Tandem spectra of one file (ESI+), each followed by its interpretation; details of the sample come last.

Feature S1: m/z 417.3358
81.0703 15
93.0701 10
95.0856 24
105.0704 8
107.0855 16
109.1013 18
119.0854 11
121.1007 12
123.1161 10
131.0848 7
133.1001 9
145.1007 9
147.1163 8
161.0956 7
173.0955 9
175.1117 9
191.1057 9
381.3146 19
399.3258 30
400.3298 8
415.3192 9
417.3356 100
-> Level 3: related to the [M+H-H2O]+ ion of cholestan-6-oxo-3,5-diol (LMST01010126), CC(C)CCCC(C)C1CCC2C3CC(=O)C4(O)CC(O)CCC4(C)C3CCC12C, with +O (+15.9949 Da). Ion formula C27H45O3+. The link is tentative. tR 16.1 min.
Peak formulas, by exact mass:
- 417.3356 C27H45O3+ (precursor)
- 399.3258 C27H43O2+
- 381.3146 C27H41O+
- 191.1057 C12H15O2+
- 175.1117 C12H15O+
- 173.0955 C12H13O+
- 161.0956 C11H13O+
- 147.1163 C11H15+
- 145.1007 C11H13+
- 131.0848 C10H11+
- 119.0854 C9H11+
- 109.1013 C8H13+
- 107.0855 C8H11+
- 105.0704 C8H9+
- 95.0856 C7H11+
- 93.0701 C7H9+
- 81.0703 C6H9+

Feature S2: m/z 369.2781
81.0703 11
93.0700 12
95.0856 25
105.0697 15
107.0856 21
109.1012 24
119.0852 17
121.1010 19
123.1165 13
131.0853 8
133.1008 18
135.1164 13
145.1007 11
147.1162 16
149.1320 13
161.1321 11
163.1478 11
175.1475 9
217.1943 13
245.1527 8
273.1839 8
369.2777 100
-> Composition C25H37O2+; not identified further. Likely class: Prenol lipids. tR 15.8 min.
Peak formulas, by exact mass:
- 369.2777 C25H37O2+ (precursor)
- 273.1839 C18H25O2+
- 245.1527 C16H21O2+
- 217.1943 C16H25+
- 175.1475 C13H19+
- 163.1478 C12H19+
- 161.1321 C12H17+
- 149.1320 C11H17+
- 147.1162 C11H15+
- 145.1007 C11H13+
- 131.0853 C10H11+
- 119.0852 C9H11+
- 109.1012 C8H13+
- 107.0856 C8H11+
- 105.0697 C8H9+
- 95.0856 C7H11+
- 93.0700 C7H9+
- 81.0703 C6H9+

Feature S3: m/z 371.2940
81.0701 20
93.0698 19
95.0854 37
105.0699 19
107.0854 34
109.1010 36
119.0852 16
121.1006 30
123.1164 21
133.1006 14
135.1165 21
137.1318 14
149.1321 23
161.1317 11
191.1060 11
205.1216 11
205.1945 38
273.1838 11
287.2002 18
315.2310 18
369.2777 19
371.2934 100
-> Composition C25H39O2+; not identified further. Likely class: Prenol lipids. tR 16.0 min.
Peak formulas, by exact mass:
- 371.2934 C25H39O2+ (precursor)
- 315.2310 C21H31O2+
- 287.2002 C19H27O2+
- 273.1838 C18H25O2+
- 205.1945 C15H25+
- 205.1216 C13H17O2+
- 191.1060 C12H15O2+
- 161.1317 C12H17+
- 149.1321 C11H17+
- 119.0852 C9H11+
- 109.1010 C8H13+
- 107.0854 C8H11+
- 105.0699 C8H9+
- 95.0854 C7H11+
- 93.0698 C7H9+
- 81.0701 C6H9+

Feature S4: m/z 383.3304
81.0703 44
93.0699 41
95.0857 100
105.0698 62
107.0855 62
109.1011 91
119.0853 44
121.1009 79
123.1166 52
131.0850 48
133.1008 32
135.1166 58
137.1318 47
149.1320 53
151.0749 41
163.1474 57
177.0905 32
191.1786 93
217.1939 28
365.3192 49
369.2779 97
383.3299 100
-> Composition C27H43O+; not identified further. tR 15.8 min.
Peak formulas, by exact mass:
- 383.3299 C27H43O+ (precursor)
- 365.3192 C27H41+
- 217.1939 C16H25+
- 191.1786 C14H23+
- 163.1474 C12H19+
- 149.1320 C11H17+
- 131.0850 C10H11+
- 119.0853 C9H11+
- 109.1011 C8H13+
- 107.0855 C8H11+
- 105.0698 C8H9+
- 95.0857 C7H11+
- 93.0699 C7H9+
- 81.0703 C6H9+

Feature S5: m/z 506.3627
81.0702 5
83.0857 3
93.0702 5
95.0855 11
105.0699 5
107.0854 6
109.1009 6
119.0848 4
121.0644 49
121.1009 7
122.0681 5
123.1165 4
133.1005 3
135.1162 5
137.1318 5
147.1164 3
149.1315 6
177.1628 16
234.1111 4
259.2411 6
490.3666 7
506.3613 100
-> Ion formula probably C33H48NO3+. tR 15.9 min.
Peak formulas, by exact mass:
- 506.3613 C33H48NO3+ (precursor)
- 259.2411 C19H31+
- 234.1111 C13H16NO3+
- 177.1628 C13H21+
- 149.1315 C11H17+
- 147.1164 C11H15+
- 121.0644 C8H9O+
- 119.0848 C9H11+
- 109.1009 C8H13+
- 107.0854 C8H11+
- 105.0699 C8H9+
- 95.0855 C7H11+
- 93.0702 C7H9+
- 83.0857 C6H11+
- 81.0702 C6H9+

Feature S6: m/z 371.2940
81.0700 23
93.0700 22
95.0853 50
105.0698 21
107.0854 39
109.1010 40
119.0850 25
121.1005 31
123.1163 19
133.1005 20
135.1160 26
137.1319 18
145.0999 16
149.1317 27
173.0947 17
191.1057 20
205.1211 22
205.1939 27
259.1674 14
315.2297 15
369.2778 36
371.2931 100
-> Composition C25H39O2+; not identified further. Likely class: Prenol lipids. tR 16.0 min.
Peak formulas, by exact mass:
- 371.2931 C25H39O2+ (precursor)
- 315.2297 C21H31O2+
- 259.1674 C17H23O2+
- 205.1939 C15H25+
- 205.1211 C13H17O2+
- 191.1057 C12H15O2+
- 173.0947 C12H13O+
- 149.1317 C11H17+
- 145.0999 C11H13+
- 119.0850 C9H11+
- 109.1010 C8H13+
- 107.0854 C8H11+
- 105.0698 C8H9+
- 95.0853 C7H11+
- 93.0700 C7H9+
- 81.0700 C6H9+

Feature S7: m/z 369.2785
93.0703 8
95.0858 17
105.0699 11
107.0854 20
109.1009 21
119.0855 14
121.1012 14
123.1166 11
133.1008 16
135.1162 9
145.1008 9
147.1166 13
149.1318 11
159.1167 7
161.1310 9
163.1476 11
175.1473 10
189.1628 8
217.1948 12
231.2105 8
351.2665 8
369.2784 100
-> Composition C25H37O2+; not identified further. Likely class: Prenol lipids. tR 15.8 min.
Peak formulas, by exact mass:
- 369.2784 C25H37O2+ (precursor)
- 351.2665 C25H35O+
- 231.2105 C17H27+
- 217.1948 C16H25+
- 189.1628 C14H21+
- 175.1473 C13H19+
- 163.1476 C12H19+
- 161.1310 C12H17+
- 159.1167 C12H15+
- 149.1318 C11H17+
- 147.1166 C11H15+
- 145.1008 C11H13+
- 119.0855 C9H11+
- 109.1009 C8H13+
- 107.0854 C8H11+
- 105.0699 C8H9+
- 95.0858 C7H11+
- 93.0703 C7H9+

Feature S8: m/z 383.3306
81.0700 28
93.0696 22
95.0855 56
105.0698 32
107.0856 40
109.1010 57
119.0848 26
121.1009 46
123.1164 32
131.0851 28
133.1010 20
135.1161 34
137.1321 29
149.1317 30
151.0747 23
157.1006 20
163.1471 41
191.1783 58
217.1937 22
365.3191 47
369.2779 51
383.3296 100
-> Composition C27H43O+; not identified further. tR 15.9 min.
Possible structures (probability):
- alfacalcidol, C=C1C(=CC=C2CCCC3(C)C2CCC3C(C)CCCC(C)C)CC(O)CC1O as [M+H-H2O]+ (0.30)
- Calcidiol, C=C1CCC(O)CC1=CC=C1CCCC2(C)C1CCC2C(C)CCCC(C)(C)O as [M+H-H2O]+ (0.13)
- C=C1CCC(=CC=C2CCCC3(C)C2CCC3C(C)CCCC(C)(C)O)CC1O as [M+H-H2O]+ (0.10)
- 7-dehydrodesmosterol, CC(C)=CCCC(C)C1CCC2C3=CC=C4CC(O)CCC4(C)C3CCC21C as [M+H]+ (0.07)
- none of these (0.40)
Peak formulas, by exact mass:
- 383.3296 C27H43O+ (precursor)
- 365.3191 C27H41+
- 217.1937 C16H25+
- 191.1783 C14H23+
- 163.1471 C12H19+
- 157.1006 C12H13+
- 149.1317 C11H17+
- 131.0851 C10H11+
- 119.0848 C9H11+
- 109.1010 C8H13+
- 107.0856 C8H11+
- 105.0698 C8H9+
- 95.0855 C7H11+
- 93.0696 C7H9+
- 81.0700 C6H9+

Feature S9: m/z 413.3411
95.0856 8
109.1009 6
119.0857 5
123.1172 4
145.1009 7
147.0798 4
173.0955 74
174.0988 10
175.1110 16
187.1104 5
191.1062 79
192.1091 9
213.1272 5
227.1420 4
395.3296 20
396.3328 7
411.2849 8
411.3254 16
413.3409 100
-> Ion C28H45O2+, likely [M+H]+ of C28H44O2; structure open. Likely class: Steroids and steroid derivatives. tR 15.7 min.
Possible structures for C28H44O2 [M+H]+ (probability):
- CC(C)C(C)CCC(C)C1CCC2C3=C(CCC21C)C1(C)CCC(O)CC1=CC3=O (in silico) (0.20)
- none of these (0.80)
Peak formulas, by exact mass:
- 413.3409 C28H45O2+ (precursor)
- 395.3296 C28H43O+
- 227.1420 C16H19O+
- 213.1272 C15H17O+
- 191.1062 C12H15O2+
- 187.1104 C13H15O+
- 175.1110 C12H15O+
- 173.0955 C12H13O+
- 147.0798 C10H11O+
- 145.1009 C11H13+
- 119.0857 C9H11+
- 109.1009 C8H13+
- 95.0856 C7H11+

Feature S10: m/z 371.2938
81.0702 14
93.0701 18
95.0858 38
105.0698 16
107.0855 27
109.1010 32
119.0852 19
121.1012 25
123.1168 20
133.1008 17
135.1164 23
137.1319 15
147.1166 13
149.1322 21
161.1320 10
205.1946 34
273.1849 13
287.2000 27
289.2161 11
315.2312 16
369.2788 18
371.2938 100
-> Composition C25H39O2+; not identified further. Likely class: Prenol lipids. tR 16.1 min.
Peak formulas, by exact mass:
- 371.2938 C25H39O2+ (precursor)
- 315.2312 C21H31O2+
- 289.2161 C19H29O2+
- 287.2000 C19H27O2+
- 273.1849 C18H25O2+
- 205.1946 C15H25+
- 161.1320 C12H17+
- 149.1322 C11H17+
- 147.1166 C11H15+
- 119.0852 C9H11+
- 109.1010 C8H13+
- 107.0855 C8H11+
- 105.0698 C8H9+
- 95.0858 C7H11+
- 93.0701 C7H9+
- 81.0702 C6H9+

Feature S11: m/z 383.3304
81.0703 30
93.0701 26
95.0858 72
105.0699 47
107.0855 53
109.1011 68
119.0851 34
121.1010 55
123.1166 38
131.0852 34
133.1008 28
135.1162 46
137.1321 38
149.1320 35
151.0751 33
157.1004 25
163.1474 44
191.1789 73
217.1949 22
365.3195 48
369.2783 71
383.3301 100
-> Composition C27H43O+; not identified further. tR 15.8 min.
Possible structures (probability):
- alfacalcidol, C=C1C(=CC=C2CCCC3(C)C2CCC3C(C)CCCC(C)C)CC(O)CC1O as [M+H-H2O]+ (0.38)
- 7-dehydrodesmosterol, CC(C)=CCCC(C)C1CCC2C3=CC=C4CC(O)CCC4(C)C3CCC21C as [M+H]+ (0.06)
- none of these (0.56)
Peak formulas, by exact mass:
- 383.3301 C27H43O+ (precursor)
- 365.3195 C27H41+
- 217.1949 C16H25+
- 191.1789 C14H23+
- 163.1474 C12H19+
- 157.1004 C12H13+
- 149.1320 C11H17+
- 131.0852 C10H11+
- 119.0851 C9H11+
- 109.1011 C8H13+
- 107.0855 C8H11+
- 105.0699 C8H9+
- 95.0858 C7H11+
- 93.0701 C7H9+
- 81.0703 C6H9+

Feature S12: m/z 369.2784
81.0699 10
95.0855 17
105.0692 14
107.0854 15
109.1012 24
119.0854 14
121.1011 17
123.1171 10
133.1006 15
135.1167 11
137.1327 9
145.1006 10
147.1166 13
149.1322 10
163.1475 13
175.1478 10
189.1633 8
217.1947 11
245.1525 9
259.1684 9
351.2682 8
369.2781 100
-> Composition C25H37O2+; not identified further. Likely class: Prenol lipids. tR 15.8 min.
Peak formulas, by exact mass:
- 369.2781 C25H37O2+ (precursor)
- 351.2682 C25H35O+
- 259.1684 C17H23O2+
- 245.1525 C16H21O2+
- 217.1947 C16H25+
- 189.1633 C14H21+
- 175.1478 C13H19+
- 163.1475 C12H19+
- 149.1322 C11H17+
- 147.1166 C11H15+
- 145.1006 C11H13+
- 119.0854 C9H11+
- 109.1012 C8H13+
- 107.0854 C8H11+
- 105.0692 C8H9+
- 95.0855 C7H11+
- 81.0699 C6H9+

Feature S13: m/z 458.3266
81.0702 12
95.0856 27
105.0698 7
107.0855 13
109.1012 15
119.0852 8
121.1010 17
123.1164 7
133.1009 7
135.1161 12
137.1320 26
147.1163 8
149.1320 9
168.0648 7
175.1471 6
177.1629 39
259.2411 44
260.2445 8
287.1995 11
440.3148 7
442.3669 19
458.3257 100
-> Composition C28H44NO4+; not identified further. Likely class: Prenol lipids. tR 15.9 min.
Peak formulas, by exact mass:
- 458.3257 C28H44NO4+ (precursor)
- 440.3148 C28H42NO3+
- 287.1995 C19H27O2+
- 259.2411 C19H31+
- 177.1629 C13H21+
- 175.1471 C13H19+
- 168.0648 C8H10NO3+
- 149.1320 C11H17+
- 147.1163 C11H15+
- 119.0852 C9H11+
- 109.1012 C8H13+
- 107.0855 C8H11+
- 105.0698 C8H9+
- 95.0856 C7H11+
- 81.0702 C6H9+

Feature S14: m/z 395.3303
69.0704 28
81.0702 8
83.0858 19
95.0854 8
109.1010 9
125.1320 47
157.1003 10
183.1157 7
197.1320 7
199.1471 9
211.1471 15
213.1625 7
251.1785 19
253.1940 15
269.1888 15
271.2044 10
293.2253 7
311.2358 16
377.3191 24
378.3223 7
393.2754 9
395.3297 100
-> Composition C28H43O+; not identified further. Likely class: Steroids and steroid derivatives. tR 16.0 min.
Peak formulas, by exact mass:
- 395.3297 C28H43O+ (precursor)
- 377.3191 C28H41+
- 311.2358 C22H31O+
- 293.2253 C22H29+
- 271.2044 C19H27O+
- 269.1888 C19H25O+
- 253.1940 C19H25+
- 251.1785 C19H23+
- 213.1625 C16H21+
- 211.1471 C16H19+
- 199.1471 C15H19+
- 197.1320 C15H17+
- 183.1157 C14H15+
- 157.1003 C12H13+
- 125.1320 C9H17+
- 109.1010 C8H13+
- 95.0854 C7H11+
- 83.0858 C6H11+
- 81.0702 C6H9+
- 69.0704 C5H9+

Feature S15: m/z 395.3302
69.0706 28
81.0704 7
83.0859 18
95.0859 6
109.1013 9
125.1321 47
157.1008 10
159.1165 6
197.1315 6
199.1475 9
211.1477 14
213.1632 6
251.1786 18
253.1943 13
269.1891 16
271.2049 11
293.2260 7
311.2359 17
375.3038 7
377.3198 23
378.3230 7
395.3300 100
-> Ion C28H43O+, likely [M+H]+ of C28H42O; structure open. Likely class: Steroids and steroid derivatives. tR 16.1 min.
Possible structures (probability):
- CC(C)C(C)C=CC(C)C1CC=C2C3=C(CCC21C)C1(C)CCC(O)CC1=CC3 as [M+H]+ (0.34)
- Cerevisterol, CC(C)C(C)C=CC(C)C1CCC2C3=CC(O)C4(O)CC(O)CCC4(C)C3CCC21C as [M+H-2H2O]+ (0.14)
- none of these (0.52)
Peak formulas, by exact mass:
- 395.3300 C28H43O+ (precursor)
- 377.3198 C28H41+
- 311.2359 C22H31O+
- 293.2260 C22H29+
- 271.2049 C19H27O+
- 269.1891 C19H25O+
- 253.1943 C19H25+
- 251.1786 C19H23+
- 213.1632 C16H21+
- 211.1477 C16H19+
- 199.1475 C15H19+
- 197.1315 C15H17+
- 159.1165 C12H15+
- 157.1008 C12H13+
- 125.1321 C9H17+
- 109.1013 C8H13+
- 95.0859 C7H11+
- 83.0859 C6H11+
- 81.0704 C6H9+
- 69.0706 C5H9+

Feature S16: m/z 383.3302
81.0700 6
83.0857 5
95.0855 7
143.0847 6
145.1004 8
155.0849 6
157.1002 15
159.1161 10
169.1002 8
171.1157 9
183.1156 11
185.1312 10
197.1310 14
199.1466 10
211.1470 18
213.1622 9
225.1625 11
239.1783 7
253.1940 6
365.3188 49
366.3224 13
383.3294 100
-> Composition C27H43O+; not identified further. Likely class: Steroids and steroid derivatives. tR 16.0 min.
Possible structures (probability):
- CC(C)CCCC(C)C1CC=C2C3=C(CCC21C)C1(C)CCC(O)CC1=CC3 as [M+H]+ (0.08)
- CC(C)CCCC(C)C1CCC2C3C(O)C=C4CC(O)CCC4(C)C3CC(O)C12C as [M+H-2H2O]+ (0.06)
- none of these (0.86)
Peak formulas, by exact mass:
- 383.3294 C27H43O+ (precursor)
- 365.3188 C27H41+
- 253.1940 C19H25+
- 239.1783 C18H23+
- 225.1625 C17H21+
- 213.1622 C16H21+
- 211.1470 C16H19+
- 199.1466 C15H19+
- 197.1310 C15H17+
- 185.1312 C14H17+
- 183.1156 C14H15+
- 171.1157 C13H15+
- 169.1002 C13H13+
- 159.1161 C12H15+
- 157.1002 C12H13+
- 155.0849 C12H11+
- 145.1004 C11H13+
- 143.0847 C11H11+
- 95.0855 C7H11+
- 83.0857 C6H11+
- 81.0700 C6H9+

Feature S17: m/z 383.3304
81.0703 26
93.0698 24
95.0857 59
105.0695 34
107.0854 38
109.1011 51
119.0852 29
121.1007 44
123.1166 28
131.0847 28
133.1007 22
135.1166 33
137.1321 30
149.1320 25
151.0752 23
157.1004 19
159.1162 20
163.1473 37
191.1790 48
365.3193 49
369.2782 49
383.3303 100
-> Composition C27H43O+; not identified further. Likely class: Steroids and steroid derivatives. tR 15.9 min.
Peak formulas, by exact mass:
- 383.3303 C27H43O+ (precursor)
- 365.3193 C27H41+
- 191.1790 C14H23+
- 163.1473 C12H19+
- 159.1162 C12H15+
- 157.1004 C12H13+
- 149.1320 C11H17+
- 131.0847 C10H11+
- 119.0852 C9H11+
- 109.1011 C8H13+
- 107.0854 C8H11+
- 105.0695 C8H9+
- 95.0857 C7H11+
- 93.0698 C7H9+
- 81.0703 C6H9+

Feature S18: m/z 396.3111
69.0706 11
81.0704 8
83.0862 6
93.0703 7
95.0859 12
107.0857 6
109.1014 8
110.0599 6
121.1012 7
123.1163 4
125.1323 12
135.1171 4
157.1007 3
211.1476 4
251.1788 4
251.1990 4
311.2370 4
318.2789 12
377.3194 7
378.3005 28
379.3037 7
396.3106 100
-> Ion formula probably C23H42NO4+. tR 16.0 min.
Peak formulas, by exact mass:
- 396.3106 C23H42NO4+ (precursor)
- 378.3005 C23H40NO3+
- 318.2789 C21H36NO+
- 311.2370 C22H31O+
- 251.1990 C16H27O2+
- 211.1476 C16H19+
- 157.1007 C12H13+
- 125.1323 C9H17+
- 110.0599 C6H8NO+
- 109.1014 C8H13+
- 107.0857 C8H11+
- 95.0859 C7H11+
- 93.0703 C7H9+
- 83.0862 C6H11+
- 81.0704 C6H9+
- 69.0706 C5H9+

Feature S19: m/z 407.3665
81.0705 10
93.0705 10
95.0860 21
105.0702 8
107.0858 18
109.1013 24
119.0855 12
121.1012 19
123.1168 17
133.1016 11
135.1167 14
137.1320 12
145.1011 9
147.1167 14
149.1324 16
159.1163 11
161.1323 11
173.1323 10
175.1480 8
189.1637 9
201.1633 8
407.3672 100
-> Composition C30H47+; not identified further. tR 16.1 min.
Peak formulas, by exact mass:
- 407.3672 C30H47+ (precursor)
- 201.1633 C15H21+
- 189.1637 C14H21+
- 175.1480 C13H19+
- 173.1323 C13H17+
- 161.1323 C12H17+
- 159.1163 C12H15+
- 149.1324 C11H17+
- 147.1167 C11H15+
- 145.1011 C11H13+
- 119.0855 C9H11+
- 109.1013 C8H13+
- 107.0858 C8H11+
- 105.0702 C8H9+
- 95.0860 C7H11+
- 93.0705 C7H9+
- 81.0705 C6H9+

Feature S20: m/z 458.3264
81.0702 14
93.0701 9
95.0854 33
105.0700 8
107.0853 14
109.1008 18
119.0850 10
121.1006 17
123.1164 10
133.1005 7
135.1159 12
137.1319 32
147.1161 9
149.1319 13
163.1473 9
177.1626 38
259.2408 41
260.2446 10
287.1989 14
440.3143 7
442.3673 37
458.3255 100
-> Composition C28H44NO4+; not identified further. Likely class: Prenol lipids. tR 15.9 min.
Peak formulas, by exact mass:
- 458.3255 C28H44NO4+ (precursor)
- 440.3143 C28H42NO3+
- 287.1989 C19H27O2+
- 259.2408 C19H31+
- 177.1626 C13H21+
- 163.1473 C12H19+
- 149.1319 C11H17+
- 147.1161 C11H15+
- 119.0850 C9H11+
- 109.1008 C8H13+
- 107.0853 C8H11+
- 105.0700 C8H9+
- 95.0854 C7H11+
- 93.0701 C7H9+
- 81.0702 C6H9+

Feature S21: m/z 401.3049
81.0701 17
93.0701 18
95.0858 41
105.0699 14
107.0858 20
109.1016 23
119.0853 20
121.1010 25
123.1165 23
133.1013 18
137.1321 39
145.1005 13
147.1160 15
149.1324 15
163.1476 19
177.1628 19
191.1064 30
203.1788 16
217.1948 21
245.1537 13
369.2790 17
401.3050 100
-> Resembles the [M+H-2H2O]+ spectrum of Obeticholic acid (CCC1C(O)C2C3CCC(C(C)CCC(=O)O)C3(C)CCC2C2(C)CCC(O)CC12, m/z 385.3101); the precursor differs by +O. Ion formula C26H41O3+. The formula is firmer than the structure. tR 16.0 min.
Peak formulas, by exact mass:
- 401.3050 C26H41O3+ (precursor)
- 203.1788 C15H23+
- 191.1064 C12H15O2+
- 177.1628 C13H21+
- 163.1476 C12H19+
- 149.1324 C11H17+
- 147.1160 C11H15+
- 145.1005 C11H13+
- 119.0853 C9H11+
- 109.1016 C8H13+
- 107.0858 C8H11+
- 105.0699 C8H9+
- 95.0858 C7H11+
- 93.0701 C7H9+
- 81.0701 C6H9+

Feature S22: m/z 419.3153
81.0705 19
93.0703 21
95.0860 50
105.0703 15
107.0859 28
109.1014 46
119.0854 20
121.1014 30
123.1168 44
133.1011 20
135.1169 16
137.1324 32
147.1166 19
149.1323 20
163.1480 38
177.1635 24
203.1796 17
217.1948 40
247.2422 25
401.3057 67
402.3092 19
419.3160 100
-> Composition C26H43O4+; not identified further. tR 15.9 min.
Peak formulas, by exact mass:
- 419.3160 C26H43O4+ (precursor)
- 401.3057 C26H41O3+
- 247.2422 C18H31+
- 217.1948 C16H25+
- 203.1796 C15H23+
- 177.1635 C13H21+
- 163.1480 C12H19+
- 149.1323 C11H17+
- 147.1166 C11H15+
- 119.0854 C9H11+
- 109.1014 C8H13+
- 107.0859 C8H11+
- 105.0703 C8H9+
- 95.0860 C7H11+
- 93.0703 C7H9+
- 81.0705 C6H9+

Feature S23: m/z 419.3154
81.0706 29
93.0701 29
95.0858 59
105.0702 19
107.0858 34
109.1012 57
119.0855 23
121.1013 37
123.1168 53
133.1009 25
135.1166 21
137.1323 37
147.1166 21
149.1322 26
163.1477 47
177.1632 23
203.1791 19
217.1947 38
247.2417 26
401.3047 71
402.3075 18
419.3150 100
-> Composition C26H43O4+; not identified further. tR 16.0 min.
Peak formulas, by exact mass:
- 419.3150 C26H43O4+ (precursor)
- 401.3047 C26H41O3+
- 247.2417 C18H31+
- 217.1947 C16H25+
- 203.1791 C15H23+
- 177.1632 C13H21+
- 163.1477 C12H19+
- 149.1322 C11H17+
- 147.1166 C11H15+
- 119.0855 C9H11+
- 109.1012 C8H13+
- 107.0858 C8H11+
- 105.0702 C8H9+
- 95.0858 C7H11+
- 93.0701 C7H9+
- 81.0706 C6H9+

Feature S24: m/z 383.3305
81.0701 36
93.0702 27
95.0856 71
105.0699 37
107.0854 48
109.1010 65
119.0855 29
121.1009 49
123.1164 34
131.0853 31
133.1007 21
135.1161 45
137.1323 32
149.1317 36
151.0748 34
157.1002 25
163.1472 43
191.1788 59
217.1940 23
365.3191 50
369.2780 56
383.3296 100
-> Composition C27H43O+; not identified further. tR 15.8 min.
Possible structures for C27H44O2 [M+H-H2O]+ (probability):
- alfacalcidol, C=C1C(=CC=C2CCCC3(C)C2CCC3C(C)CCCC(C)C)CC(O)CC1O (0.20)
- Calcidiol, C=C1CCC(O)CC1=CC=C1CCCC2(C)C1CCC2C(C)CCCC(C)(C)O (0.13)
- C=C(CCC(C)C1CCC2C3CC=C4CC(O)CCC4(O)C3CCC12C)C(C)C (0.03)
- CCC1(C)CCCC2(C)C1CCC1(C)C2CC(O)C2(C)C3COC(C)C3=CCC12 (in silico) (0.03)
- none of these (0.61)
Peak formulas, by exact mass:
- 383.3296 C27H43O+ (precursor)
- 365.3191 C27H41+
- 217.1940 C16H25+
- 191.1788 C14H23+
- 163.1472 C12H19+
- 157.1002 C12H13+
- 149.1317 C11H17+
- 131.0853 C10H11+
- 119.0855 C9H11+
- 109.1010 C8H13+
- 107.0854 C8H11+
- 105.0699 C8H9+
- 95.0856 C7H11+
- 93.0702 C7H9+
- 81.0701 C6H9+

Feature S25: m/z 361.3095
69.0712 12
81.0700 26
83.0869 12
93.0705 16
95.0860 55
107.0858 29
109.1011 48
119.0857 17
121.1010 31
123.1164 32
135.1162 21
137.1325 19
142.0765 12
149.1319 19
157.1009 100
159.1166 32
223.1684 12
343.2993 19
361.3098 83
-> Composition C24H41O2+; not identified further. tR 16.1 min.
Possible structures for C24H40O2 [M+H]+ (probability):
- 5beta-Cholanic acid, CC(CCC(=O)O)C1CCC2C3CCC4CCCCC4(C)C3CCC12C (0.13)
- CCC1(C)CCC2C(C)(C)C(C)CCC2(C)C1CC(C)C1=CCOC1=O (0.04)
- 2,6,10,14,18-pentamethylnonadeca-5,9,13,17-tetraenoic acid, CC(C)=CCCC(C)=CCCC(C)=CCCC(C)=CCCC(C)C(=O)O (0.03)
- none of these (0.80)
Peak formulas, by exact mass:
- 361.3098 C24H41O2+ (precursor)
- 343.2993 C24H39O+
- 223.1684 C14H23O2+
- 159.1166 C12H15+
- 157.1009 C12H13+
- 149.1319 C11H17+
- 119.0857 C9H11+
- 109.1011 C8H13+
- 107.0858 C8H11+
- 95.0860 C7H11+
- 93.0705 C7H9+
- 81.0700 C6H9+

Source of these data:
Source: Tethya (sponge)
Preparation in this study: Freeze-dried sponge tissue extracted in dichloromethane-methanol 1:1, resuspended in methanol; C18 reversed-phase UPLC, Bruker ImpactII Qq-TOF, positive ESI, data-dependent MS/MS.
Study design: Marine sponges of many genera from several tropical locations were profiled by LC-MS/MS to study bromotyrosine alkaloids and their link to the microbiome. The design is observational, comparing sponge genera, with technical replicate injections per specimen.
Extract: dichloromethane-methanol (1:1)
Method: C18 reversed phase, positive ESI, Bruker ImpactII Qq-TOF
Material: frozen sponge tissue
Setting: Solomon Islands
Study: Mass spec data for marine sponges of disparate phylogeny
